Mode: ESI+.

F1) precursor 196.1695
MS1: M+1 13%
55.0181/1%[C3H3O+] 55.0545/5%[C4H7+] 56.0496/1%[C3H6N+] 67.0543/5%[C5H7+] 69.0699/2%[C5H9+] 70.0651/1%[C4H8N+] 79.0542/2%[C6H7+] 81.0699/5%[C6H9+] 83.0853/1%[C6H11+] 84.0444/4%[C4H6NO+] 84.0809/1%[C5H10N+] 91.0541/2%[C7H7+] 93.0702/1%[C7H9+] 95.0855/4%[C7H11+] 119.0857/1%[C9H11+ (C3H11NO lost)] 133.1010/1%[C10H13+ (C2H9NO lost)] 149.1321/1%[C11H17+ (CH5NO lost)] 161.1326/1%[C12H17+ (H2O + NH3 lost)] 178.1589/1%[C12H20N+ (H2O lost)] 196.1696/100%[C12H22NO+ (precursor)]
Result: Likely formula C12H21NO ([M+H]+, ion C12H22NO+). Estimated probability 0.75. It comes off at 6.2 min. CE 57.
Ranked candidates for C12H21NO [M+H]+: 5-[(E)-oct-1-enyl]pyrrolidin-2-one, CCCCCCC=CC1CCC(=O)N1 0.16; something else 0.84

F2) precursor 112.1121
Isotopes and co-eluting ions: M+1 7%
55.0544/11%[C4H7+ (C3H7N lost)] 67.0543/28%[C5H7+ (C2H7N lost)] 93.0696/6% 95.0238/13% 95.0856/100%[C7H11+ (NH3 lost)] 112.1121/100%[C7H14N+ (precursor)]
Result: Composition C7H14N+; not identified further. Estimated probability 1.00. It comes off at 6.2 min. CE 57.

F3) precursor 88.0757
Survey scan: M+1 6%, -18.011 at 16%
58.0020/4% 70.0652/37%[C4H8N+ (H2O lost)] 88.0757/100%[C4H10NO+ (precursor)]
Result: Composition C4H10NO+; not identified further. Estimated probability 1.00. It comes off at 6.2 min. CE 57.
Ranked candidates for C4H9NO [M+H]+: 2-(1-Aziridinyl)ethanol, OCCN1CC1 0.07; (1-methylaziridin-2-yl)methanol, CN1CC1CO 0.05; 2-aminobut-3-en-2-ol, C=CC(C)(N)O 0.04; 3-aminobut-3-en-2-ol, C=C(N)C(C)O 0.03; 2-(methylamino)prop-2-en-1-ol, C=C(CO)NC 0.03; something else 0.78

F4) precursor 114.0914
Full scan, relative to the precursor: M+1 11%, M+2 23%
55.0544/9%[C4H7+ (C2H5NO lost)] 60.0445/4%[C2H6NO+ (C4H6 lost)] 68.0496/4%[C4H6N+ (C2H6O lost)] 69.0699/9%[C5H9+ (CH3NO lost)] 79.0540/8%[C6H7+ (H2O + NH3 lost)] 96.0807/9%[C6H10N+ (H2O lost)] 97.1013/8% 114.0915/100%[C6H12NO+ (precursor)]
Result: Composition C6H12NO+; not identified further. Estimated probability 0.99. It comes off at 6.2 min. CE 57.

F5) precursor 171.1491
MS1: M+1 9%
53.0390/6%[C4H5+] 55.0545/28%[C4H7+] 72.0445/100%[C3H6NO+ (C6H13N lost)] 83.0853/20%[C6H11+ (C3H8N2O lost)] 89.0710/76%[C3H9N2O+ (C6H10 lost)] 111.0558/6% 125.1080/5%[C7H13N2+ (C2H6O lost)] 171.1497/80%[C9H19N2O+ (precursor)]
Result: Likely formula C9H18N2O ([M+H]+, ion C9H19N2O+). Estimated probability 0.89. It comes off at 6.2 min. CE 57.
Ranked candidates for C9H18N2O [M+H]+: 3-Cyclohexyl-1,1-dimethylurea, CN(C)C(=O)NC1CCCCC1 0.28; something else 0.72

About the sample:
Mass spectrometer: Thermo Q Exactive HF hybrid Orbitrap
Run type: blank
Study: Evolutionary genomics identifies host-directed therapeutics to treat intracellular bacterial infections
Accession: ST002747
